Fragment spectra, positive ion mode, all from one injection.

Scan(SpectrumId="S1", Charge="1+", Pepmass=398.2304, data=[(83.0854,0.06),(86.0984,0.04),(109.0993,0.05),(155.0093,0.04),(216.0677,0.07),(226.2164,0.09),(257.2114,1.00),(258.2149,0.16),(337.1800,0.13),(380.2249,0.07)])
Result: lysophosphatidylethanolamine; LPE 12:0; C17H36NO7P; [M+H]+. tR 209 s.
Fragment ions: m/z 83.0854 C6H11+; m/z 155.0093 C3H8O5P+; m/z 226.2164 C14H28NO+ loss of C3H9O6P; m/z 257.2114 C15H29O3+ loss of C2H8NO4P

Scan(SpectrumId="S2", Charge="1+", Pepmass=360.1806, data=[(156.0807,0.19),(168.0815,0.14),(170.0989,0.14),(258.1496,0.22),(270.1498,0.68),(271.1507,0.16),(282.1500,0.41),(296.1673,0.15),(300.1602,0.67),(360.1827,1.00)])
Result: C20H26NO5+; most likely C20H25NO5 as [M+H]+. No structure assigned. Estimated probability 0.95. tR 190 s.
Fragment ions: m/z 156.0807 C11H10N+; m/z 168.0815 C12H10N+ loss of C8H16O5; m/z 258.1496 C16H20NO2+ loss of C4H6O3; m/z 270.1498 C17H20NO2+ loss of C3H6O3; m/z 282.1500 C18H20NO2+ loss of C2H6O3; m/z 300.1602 C18H22NO3+ loss of C2H4O2; m/z 360.1827 precursor

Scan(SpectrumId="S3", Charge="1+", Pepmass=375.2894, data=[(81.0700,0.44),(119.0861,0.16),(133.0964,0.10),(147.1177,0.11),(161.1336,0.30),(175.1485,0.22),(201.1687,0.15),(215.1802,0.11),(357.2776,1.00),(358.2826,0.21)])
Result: Ion formula C24H39O3+; adduct and structure open. Class: Steroids and steroid derivatives. Estimated probability 1.00. tR 220 s.
Fragment ions: m/z 81.0700 C6H9+; m/z 119.0861 C9H11+; m/z 175.1485 C13H19+; m/z 215.1802 C16H23+ loss of C8H16O3; m/z 357.2776 C24H37O2+ loss of H2O

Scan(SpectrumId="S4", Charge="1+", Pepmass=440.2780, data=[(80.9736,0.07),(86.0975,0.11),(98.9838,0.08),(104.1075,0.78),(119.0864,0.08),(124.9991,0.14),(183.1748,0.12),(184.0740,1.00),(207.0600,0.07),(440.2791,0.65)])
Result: [M+H]+ of LPC 12:0, C20H42NO7P (rule-based lipid annotation). tR 218 s.
Fragment ions: m/z 80.9736 H2O3P+; m/z 98.9838 H4O4P+; m/z 104.1075 C5H14NO+; m/z 119.0864 C9H11+; m/z 124.9991 C2H6O4P+; m/z 183.1748 C12H23O+; m/z 440.2791 precursor

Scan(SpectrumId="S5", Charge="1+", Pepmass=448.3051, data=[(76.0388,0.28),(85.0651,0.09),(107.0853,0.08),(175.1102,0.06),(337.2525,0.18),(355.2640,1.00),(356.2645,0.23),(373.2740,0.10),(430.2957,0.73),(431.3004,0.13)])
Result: Ion formula C26H42NO5+; adduct and structure open. Class: Steroids and steroid derivatives. Estimated probability 0.99. tR 202 s.
Fragment ions: m/z 76.0388 C2H6NO2+; m/z 85.0651 C5H9O+; m/z 107.0853 C8H11+; m/z 175.1102 C12H15O+; m/z 337.2525 C24H33O+ loss of C2H9NO4; m/z 355.2640 C24H35O2+ loss of C2H7NO3; m/z 373.2740 C24H37O3+ loss of C2H5NO2; m/z 430.2957 C26H40NO4+ loss of H2O

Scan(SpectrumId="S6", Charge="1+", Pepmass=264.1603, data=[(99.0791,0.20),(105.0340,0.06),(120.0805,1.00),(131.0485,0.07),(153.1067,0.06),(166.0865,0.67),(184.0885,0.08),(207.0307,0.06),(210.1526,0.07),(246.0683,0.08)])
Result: C15H21NO3, [M+H]+: Phe-C6:0 or an isomer (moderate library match). CCCCCC(=O)NC(Cc1ccccc1)C(=O)O. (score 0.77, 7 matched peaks). tR 195 s.
Fragment ions: m/z 99.0791 C6H11O+ loss of C9H11NO2; m/z 120.0805 C8H10N+ loss of C7H12O3; m/z 131.0485 C9H7O+ loss of C6H15NO2; m/z 166.0865 C9H12NO2+ loss of C6H10O

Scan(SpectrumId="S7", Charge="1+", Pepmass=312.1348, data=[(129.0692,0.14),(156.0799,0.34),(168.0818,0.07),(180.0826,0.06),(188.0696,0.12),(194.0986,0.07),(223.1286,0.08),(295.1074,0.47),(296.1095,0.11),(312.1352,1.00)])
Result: Ion formula C17H18N3O3+; adduct and structure open. Estimated probability 0.99. tR 173 s.
Fragment ions: m/z 129.0692 C10H9+ loss of C7H9N3O3; m/z 156.0799 C11H10N+ loss of C6H8N2O3; m/z 188.0696 C11H10NO2+ loss of C6H8N2O; m/z 295.1074 C17H15N2O3+ loss of NH3; m/z 312.1352 precursor

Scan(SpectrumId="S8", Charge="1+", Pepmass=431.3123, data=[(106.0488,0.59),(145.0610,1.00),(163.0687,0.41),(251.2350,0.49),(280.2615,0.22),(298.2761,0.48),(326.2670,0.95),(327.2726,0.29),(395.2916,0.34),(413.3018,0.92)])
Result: C22H43N2O6+; most likely C22H42N2O6 as [M+H]+. No structure assigned. Class: Carboxylic acids and derivatives. Estimated probability 0.95. tR 286 s.
Chance of each structure for C22H42N2O6 [M+H]+: N-3-hydroxy-13-methyl-hexadecanoyl glycyl-serine, CC(C)CCCCCCCCCCCC(O)CC(=O)NCC(=O)NC(CO)C(=O)O, p=46%; CCCCCCCCCCCCCCC(O)CC(=O)NCC(=O)NC(CO)C(=O)O (in silico), p=4%; not listed, p=50%
Fragment ions: m/z 106.0488 C3H8NO3+; m/z 145.0610 C5H9N2O3+; m/z 251.2350 C17H31O+ loss of C5H12N2O5; m/z 280.2615 C18H34NO+ loss of C4H9NO5; m/z 326.2670 C19H36NO3+ loss of C3H7NO3; m/z 395.2916 C22H39N2O4+ loss of 2 H2O; m/z 413.3018 C22H41N2O5+ loss of H2O

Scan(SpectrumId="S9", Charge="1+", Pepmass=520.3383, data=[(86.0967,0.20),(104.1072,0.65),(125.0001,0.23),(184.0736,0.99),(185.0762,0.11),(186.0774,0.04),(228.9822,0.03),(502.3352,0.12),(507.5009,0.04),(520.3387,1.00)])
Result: Lipid: LPC 18:2 (C26H50NO7P, [M+H]+). tR 280 s.
Fragment ions: m/z 86.0967 C5H12N+; m/z 104.1072 C5H14NO+; m/z 125.0001 C2H6O4P+; m/z 184.0736 C5H15NO4P+; m/z 520.3387 precursor

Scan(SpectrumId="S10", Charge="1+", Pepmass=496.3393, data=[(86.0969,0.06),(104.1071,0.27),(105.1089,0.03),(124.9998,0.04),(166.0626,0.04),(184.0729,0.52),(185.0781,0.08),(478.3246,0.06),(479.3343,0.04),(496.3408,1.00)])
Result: [M+H]+ of LPC 16:0, C24H50NO7P (rule-based lipid annotation). tR 296 s.
Fragment ions: m/z 86.0969 C5H12N+; m/z 104.1071 C5H14NO+; m/z 124.9998 C2H6O4P+; m/z 166.0626 C5H13NO3P+; m/z 184.0729 C5H15NO4P+; m/z 478.3246 C24H49NO6P+ loss of H2O; m/z 496.3408 precursor

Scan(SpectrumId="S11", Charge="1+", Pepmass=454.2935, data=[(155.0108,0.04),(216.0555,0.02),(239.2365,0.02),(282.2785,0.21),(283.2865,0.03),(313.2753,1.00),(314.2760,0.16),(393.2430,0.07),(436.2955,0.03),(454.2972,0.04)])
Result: lysophosphatidylethanolamine; LPE 16:0; C21H44NO7P; [M+H]+. tR 284 s.
Fragment ions: m/z 155.0108 C3H8O5P+; m/z 282.2785 C18H36NO+ loss of C3H9O6P

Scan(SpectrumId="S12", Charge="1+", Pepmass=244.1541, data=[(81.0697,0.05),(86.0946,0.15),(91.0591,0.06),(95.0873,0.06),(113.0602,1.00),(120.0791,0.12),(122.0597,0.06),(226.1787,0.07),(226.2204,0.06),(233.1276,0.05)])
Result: Ion formula C12H22NO4+; adduct and structure open. Class: Carboxylic acids and derivatives. Estimated probability 0.98. tR 205 s.
Fragment ions: m/z 81.0697 C6H9+ loss of C6H13NO4; m/z 113.0602 C6H9O2+ loss of C6H13NO2; m/z 122.0597 C7H8NO+ loss of C5H14O3

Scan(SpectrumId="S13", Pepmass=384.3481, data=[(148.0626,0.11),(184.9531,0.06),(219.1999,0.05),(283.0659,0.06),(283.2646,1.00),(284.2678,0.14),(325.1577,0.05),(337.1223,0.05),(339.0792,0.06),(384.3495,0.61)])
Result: Not annotated. tR 300 s.

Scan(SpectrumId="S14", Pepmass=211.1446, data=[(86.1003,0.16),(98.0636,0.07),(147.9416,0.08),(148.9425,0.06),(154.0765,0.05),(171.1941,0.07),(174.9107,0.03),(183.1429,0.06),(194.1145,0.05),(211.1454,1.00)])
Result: Not annotated. tR 347 s.

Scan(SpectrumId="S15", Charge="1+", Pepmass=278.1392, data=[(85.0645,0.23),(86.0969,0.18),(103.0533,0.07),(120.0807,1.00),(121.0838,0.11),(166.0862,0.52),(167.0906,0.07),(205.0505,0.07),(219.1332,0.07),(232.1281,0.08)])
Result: C15H20NO4+; most likely C15H19NO4 as [M+H]+. No structure assigned. Class: Carboxylic acids and derivatives. Estimated probability 0.98. tR 206 s.
Fragment ions: m/z 85.0645 C5H9O+ loss of C10H11NO3; m/z 86.0969 C5H12N+ loss of C10H8O4; m/z 103.0533 C8H7+ loss of C7H13NO4; m/z 120.0807 C8H10N+ loss of C7H10O4; m/z 166.0862 C9H12NO2+ loss of C6H8O2; m/z 205.0505 C11H9O4+ loss of C4H11N

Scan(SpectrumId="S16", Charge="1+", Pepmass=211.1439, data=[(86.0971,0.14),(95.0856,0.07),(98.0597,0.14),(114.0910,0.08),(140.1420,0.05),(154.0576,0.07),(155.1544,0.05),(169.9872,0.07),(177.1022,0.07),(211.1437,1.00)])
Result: Ion formula C11H19N2O2+; adduct and structure open. Class: Carboxylic acids and derivatives. Estimated probability 1.00. tR 492 s.
Fragment ions: m/z 86.0971 C5H12N+ loss of C6H7NO2; m/z 95.0856 C7H11+ loss of C4H8N2O2; m/z 98.0597 C5H8NO+ loss of C6H11NO; m/z 114.0910 C6H12NO+ loss of C5H7NO; m/z 140.1420 C9H18N+ loss of C2HNO2; m/z 155.1544 C9H19N2+ loss of C2O2; m/z 177.1022 C10H13N2O+ loss of CH6O; m/z 211.1437 precursor

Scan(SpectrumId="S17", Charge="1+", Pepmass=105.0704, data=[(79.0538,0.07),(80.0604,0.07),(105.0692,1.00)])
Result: Ion formula C8H9+; adduct and structure open. Estimated probability 0.92. tR 475 s.
Fragment ions: m/z 79.0538 C6H7+ loss of C2H2; m/z 105.0692 precursor

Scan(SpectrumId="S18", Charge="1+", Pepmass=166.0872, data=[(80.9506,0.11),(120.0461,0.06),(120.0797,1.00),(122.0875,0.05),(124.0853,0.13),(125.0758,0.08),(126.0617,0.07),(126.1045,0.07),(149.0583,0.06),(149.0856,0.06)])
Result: C9H12NO2+; most likely C9H11NO2 as [M+H]+. No structure assigned. Estimated probability 0.93. tR 547 s.
Chance of each structure: Phenylalanine, NC(Cc1ccccc1)C(=O)O as [M+H]+, p=22%; Cinnamic acid, O=C(O)C=Cc1ccccc1 as [M+NH4]+, p=5%; not listed, p=73%
Fragment ions: m/z 120.0797 C8H10N+ loss of CH2O2; m/z 149.0583 C9H9O2+ loss of NH3

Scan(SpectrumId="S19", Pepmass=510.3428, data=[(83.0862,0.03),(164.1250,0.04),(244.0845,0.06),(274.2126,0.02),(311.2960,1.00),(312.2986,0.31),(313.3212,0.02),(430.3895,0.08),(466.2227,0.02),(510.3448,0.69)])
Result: Unassigned. tR 354 s.

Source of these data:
Species named by the depositors: Homo sapiens
MS platform: maXis
Extract: SPE, 100% methanol elution
Setting: anaerobic
Strain: Prevotella denticola F0289, Oral Taxon 291
Medium: reinforced clostridial medium
Material: culture supernatant
Method: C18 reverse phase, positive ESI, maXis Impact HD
Project: HMP cultures full set
